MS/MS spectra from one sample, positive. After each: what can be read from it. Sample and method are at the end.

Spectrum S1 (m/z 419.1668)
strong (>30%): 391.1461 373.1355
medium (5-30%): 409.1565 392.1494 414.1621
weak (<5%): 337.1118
Unknown. Eluted at 5.2 min.

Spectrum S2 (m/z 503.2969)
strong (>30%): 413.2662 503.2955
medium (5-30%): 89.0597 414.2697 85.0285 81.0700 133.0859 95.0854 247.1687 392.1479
Likely formula C27H44O7 ([M+Na]+, ion C27H44NaO7+). Estimated probability 0.97. Eluted at 5.2 min.
Ranked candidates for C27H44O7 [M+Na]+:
CCOC(=O)OC1CCC2(C)C(C1)CC(O)C1C2CC(O)C2(C)C(C(C)CCC(=O)O)CCC12: 20%
not listed: 80%
Peaks:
m/z 503.2955 C27H44NaO7+ (precursor)
m/z 413.2662 C24H38NaO4+
m/z 247.1687 C16H23O2+
m/z 95.0854 C7H11+
m/z 85.0285 C4H5O2+
m/z 81.0700 C6H9+

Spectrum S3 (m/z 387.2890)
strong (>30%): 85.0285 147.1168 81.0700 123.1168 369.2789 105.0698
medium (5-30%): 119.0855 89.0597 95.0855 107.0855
Ion formula C25H39O3+; adduct and structure open. Class: Prenol lipids. Estimated probability 0.99. Eluted at 5.3 min.
Peaks:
m/z 369.2789 C25H37O2+
m/z 147.1168 C11H15+
m/z 123.1168 C9H15+
m/z 119.0855 C9H11+
m/z 107.0855 C8H11+
m/z 105.0698 C8H9+
m/z 95.0855 C7H11+
m/z 85.0285 C4H5O2+
m/z 81.0700 C6H9+

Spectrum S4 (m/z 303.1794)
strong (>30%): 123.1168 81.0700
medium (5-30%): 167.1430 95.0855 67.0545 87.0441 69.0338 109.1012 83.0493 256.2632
Likely formula C15H26O6 ([M+H]+, ion C15H27O6+). Estimated probability 0.93. Eluted at 5.3 min.
Peaks:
m/z 167.1430 C11H19O+
m/z 123.1168 C9H15+
m/z 109.1012 C8H13+
m/z 95.0855 C7H11+
m/z 87.0441 C4H7O2+
m/z 83.0493 C5H7O+
m/z 81.0700 C6H9+
m/z 69.0338 C4H5O+
m/z 67.0545 C5H7+

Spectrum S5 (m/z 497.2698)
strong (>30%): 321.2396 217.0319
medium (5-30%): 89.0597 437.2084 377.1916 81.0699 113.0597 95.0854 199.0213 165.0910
Likely formula C24H42O9 ([M+Na]+, ion C24H42NaO9+). Estimated probability 0.97. Eluted at 5.3 min.
Peaks:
m/z 321.2396 C18H34NaO3+
m/z 217.0319 C6H10NaO7+
m/z 199.0213 C6H8NaO6+
m/z 165.0910 C10H13O2+
m/z 113.0597 C6H9O2+
m/z 95.0854 C7H11+
m/z 89.0597 C4H9O2+
m/z 81.0699 C6H9+

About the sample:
Sample origin: Homo sapiens
Acquired on: Q Exactive
Study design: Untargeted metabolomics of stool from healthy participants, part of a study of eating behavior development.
Sample metadata: material: stool; extract: ethanol-water (9:1); clinical group: healthy; method: C18 RP-UHPLC, Q Exactive, positive mode
Data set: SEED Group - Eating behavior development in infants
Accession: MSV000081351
